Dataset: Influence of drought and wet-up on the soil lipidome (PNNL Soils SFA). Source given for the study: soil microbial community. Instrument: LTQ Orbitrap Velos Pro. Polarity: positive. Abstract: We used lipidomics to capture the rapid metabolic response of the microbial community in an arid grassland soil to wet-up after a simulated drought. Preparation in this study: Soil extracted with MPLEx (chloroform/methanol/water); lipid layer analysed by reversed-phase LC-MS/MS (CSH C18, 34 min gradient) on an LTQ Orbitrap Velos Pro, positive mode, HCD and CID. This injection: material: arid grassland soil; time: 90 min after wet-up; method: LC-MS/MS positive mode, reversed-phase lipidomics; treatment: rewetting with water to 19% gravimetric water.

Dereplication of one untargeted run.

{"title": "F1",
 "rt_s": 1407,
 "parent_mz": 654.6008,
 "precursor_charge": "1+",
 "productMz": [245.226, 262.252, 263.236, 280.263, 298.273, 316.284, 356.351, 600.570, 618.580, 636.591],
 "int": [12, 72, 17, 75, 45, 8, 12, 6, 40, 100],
 "annotation": ["C18H29+", "C18H32N+", "C18H31O+", "C18H34NO+", "C18H36NO2+", "C18H38NO3+", "C22H46NO2+", "C40H74NO2+ loss of 3 H2O", "C40H76NO3+ loss of 2 H2O", "C40H78NO4+ loss of H2O"]}
Call: C40H80NO5+; most likely C40H79NO5 as [M+H]+. No structure assigned. Class: Sphingolipids. Estimated probability 0.97.

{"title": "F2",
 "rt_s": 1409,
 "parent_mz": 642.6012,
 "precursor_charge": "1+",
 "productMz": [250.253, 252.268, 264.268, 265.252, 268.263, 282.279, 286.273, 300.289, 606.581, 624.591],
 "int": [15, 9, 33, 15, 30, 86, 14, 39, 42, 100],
 "annotation": ["C17H32N+", "C17H34N+", "C18H34N+", "C18H33O+", "C17H34NO+", "C18H36NO+", "C17H36NO2+", "C18H38NO2+", "C39H76NO3+ loss of 2 H2O", "C39H78NO4+ loss of H2O"]}
Call: [M+H]+ of Cer 39:0;O4, C39H79NO5. Estimated probability 0.92.

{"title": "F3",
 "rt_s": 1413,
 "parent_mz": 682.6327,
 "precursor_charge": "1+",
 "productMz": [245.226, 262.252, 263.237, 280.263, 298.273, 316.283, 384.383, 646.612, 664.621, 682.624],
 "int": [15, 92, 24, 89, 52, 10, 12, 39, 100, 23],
 "annotation": ["C18H29+", "C18H32N+", "C18H31O+", "C18H34NO+", "C18H36NO2+", "C18H38NO3+", "C24H50NO2+", "C42H80NO3+ loss of 2 H2O", "C42H82NO4+ loss of H2O", ""]}
Call: C42H84NO5+; most likely C42H83NO5 as [M+H]+. No structure assigned. Class: Sphingolipids. Estimated probability 0.99.

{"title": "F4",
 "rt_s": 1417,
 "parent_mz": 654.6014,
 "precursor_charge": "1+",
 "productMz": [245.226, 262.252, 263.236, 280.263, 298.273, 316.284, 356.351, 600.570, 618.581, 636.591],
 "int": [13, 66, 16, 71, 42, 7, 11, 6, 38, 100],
 "annotation": ["C18H29+", "C18H32N+", "C18H31O+", "C18H34NO+", "C18H36NO2+", "C18H38NO3+", "C22H46NO2+", "C40H74NO2+ loss of 3 H2O", "C40H76NO3+ loss of 2 H2O", "C40H78NO4+ loss of H2O"]}
Call: C40H80NO5+; most likely C40H79NO5 as [M+H]+. No structure assigned. Class: Sphingolipids. Estimated probability 0.97.

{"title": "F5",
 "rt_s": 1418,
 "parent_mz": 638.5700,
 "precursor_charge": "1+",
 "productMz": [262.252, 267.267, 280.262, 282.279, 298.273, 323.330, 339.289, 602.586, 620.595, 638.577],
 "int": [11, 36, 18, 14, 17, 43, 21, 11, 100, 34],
 "annotation": ["C18H32N+", "C18H35O+", "C18H34NO+", "C18H36NO+", "C18H36NO2+", "C22H43O+", "C21H39O3+", "", "", "C39H76NO5+ (precursor)"]}
Call: Level 3: DG 18:1_18:1 | C39H72O5 | [M+NH4]+. Double-bond positions are not determined.
